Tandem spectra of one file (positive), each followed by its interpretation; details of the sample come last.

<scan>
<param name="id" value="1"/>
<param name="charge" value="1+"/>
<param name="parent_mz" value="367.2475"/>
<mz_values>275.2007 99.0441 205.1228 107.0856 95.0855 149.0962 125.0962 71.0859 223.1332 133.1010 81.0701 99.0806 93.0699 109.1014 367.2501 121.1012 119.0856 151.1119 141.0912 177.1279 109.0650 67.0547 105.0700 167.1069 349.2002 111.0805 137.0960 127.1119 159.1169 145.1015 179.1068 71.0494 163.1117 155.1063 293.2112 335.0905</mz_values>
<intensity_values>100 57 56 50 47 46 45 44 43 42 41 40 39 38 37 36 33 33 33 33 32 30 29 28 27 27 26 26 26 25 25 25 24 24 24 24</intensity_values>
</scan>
Best ion formula, uncertain: C21H35O5+. This ion alone may not settle the call. Estimated probability 0.51. RT = 4.5 min.
Annotated peaks: 67.0547 C5H7+; 71.0494 C4H7O+; 71.0859 C5H11+; 81.0701 C6H9+; 93.0699 C7H9+; 95.0855 C7H11+; 99.0441 C5H7O2+; 99.0806 C6H11O+; 105.0700 C8H9+; 107.0856 C8H11+; 109.0650 C7H9O+; 109.1014 C8H13+; 111.0805 C7H11O+; 119.0856 C9H11+; 127.1119 C8H15O+; 137.0960 C9H13O+; 141.0912 C8H13O2+; 145.1015 C11H13+; 149.0962 C10H13O+; 151.1119 C10H15O+; 155.1063 C9H15O2+; 159.1169 C12H15+; 163.1117 C11H15O+; 167.1069 C10H15O2+; 177.1279 C12H17O+; 179.1068 C11H15O2+; 205.1228 C13H17O2+; 223.1332 C13H19O3+; 275.2007 C18H27O2+ loss of C3H8O3; 293.2112 C18H29O3+ loss of C3H6O2; 367.2501 C21H35O5+ precursor

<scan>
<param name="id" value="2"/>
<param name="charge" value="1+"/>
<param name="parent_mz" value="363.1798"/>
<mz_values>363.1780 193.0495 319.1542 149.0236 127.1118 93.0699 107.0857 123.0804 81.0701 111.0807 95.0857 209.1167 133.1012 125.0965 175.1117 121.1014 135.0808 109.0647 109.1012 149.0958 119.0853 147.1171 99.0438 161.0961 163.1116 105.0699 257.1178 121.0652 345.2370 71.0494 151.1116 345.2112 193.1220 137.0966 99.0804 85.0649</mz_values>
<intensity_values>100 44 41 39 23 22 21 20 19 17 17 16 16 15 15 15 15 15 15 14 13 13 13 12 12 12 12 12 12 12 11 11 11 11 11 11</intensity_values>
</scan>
Best ion formula, uncertain: C20H27O6+. Estimated probability 0.57. RT = 4.5 min.
Annotated peaks: 71.0494 C4H7O+; 81.0701 C6H9+; 85.0649 C5H9O+; 93.0699 C7H9+; 95.0857 C7H11+; 99.0438 C5H7O2+; 99.0804 C6H11O+; 105.0699 C8H9+; 107.0857 C8H11+; 109.0647 C7H9O+; 109.1012 C8H13+; 111.0807 C7H11O+; 119.0853 C9H11+; 121.0652 C8H9O+; 127.1118 C8H15O+; 135.0808 C9H11O+; 137.0966 C9H13O+; 147.1171 C11H15+; 149.0236 C8H5O3+; 149.0958 C10H13O+; 151.1116 C10H15O+; 161.0961 C11H13O+; 163.1116 C11H15O+; 175.1117 C12H15O+; 193.0495 C10H9O4+; 193.1220 C12H17O2+; 209.1167 C12H17O3+; 257.1178 C16H17O3+; 319.1542 C18H23O5+ loss of C2H4O; 363.1780 C20H27O6+ precursor

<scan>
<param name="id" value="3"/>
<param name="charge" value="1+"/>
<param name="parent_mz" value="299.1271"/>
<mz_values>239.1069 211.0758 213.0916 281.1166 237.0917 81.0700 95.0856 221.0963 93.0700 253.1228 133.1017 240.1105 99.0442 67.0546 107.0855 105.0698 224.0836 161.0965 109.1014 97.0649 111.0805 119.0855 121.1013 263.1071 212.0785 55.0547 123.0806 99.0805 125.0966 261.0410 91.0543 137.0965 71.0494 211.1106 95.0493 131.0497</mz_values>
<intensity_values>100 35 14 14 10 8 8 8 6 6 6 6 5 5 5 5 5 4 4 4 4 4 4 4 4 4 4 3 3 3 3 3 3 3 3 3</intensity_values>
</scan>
Composition C18H19O4+; not identified further. Estimated probability 1.00. RT = 4.6 min.
Annotated peaks: 67.0546 C5H7+; 81.0700 C6H9+; 93.0700 C7H9+; 95.0856 C7H11+; 97.0649 C6H9O+; 99.0442 C5H7O2+; 105.0698 C8H9+; 107.0855 C8H11+; 109.1014 C8H13+; 161.0965 C11H13O+; 211.0758 C14H11O2+ loss of C4H8O2; 213.0916 C14H13O2+ loss of C4H6O2; 221.0963 C16H13O+ loss of C2H6O3; 237.0917 C16H13O2+ loss of C2H6O2; 239.1069 C16H15O2+ loss of C2H4O2; 253.1228 C17H17O2+ loss of CH2O2; 281.1166 C18H17O3+ loss of H2O

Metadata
Acquired on: Q Exactive
Study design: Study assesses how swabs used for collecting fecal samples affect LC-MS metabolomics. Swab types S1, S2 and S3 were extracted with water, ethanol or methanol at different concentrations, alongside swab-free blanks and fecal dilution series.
Method: C18 RP-UHPLC Q Exactive positive
Run type: blank
Study: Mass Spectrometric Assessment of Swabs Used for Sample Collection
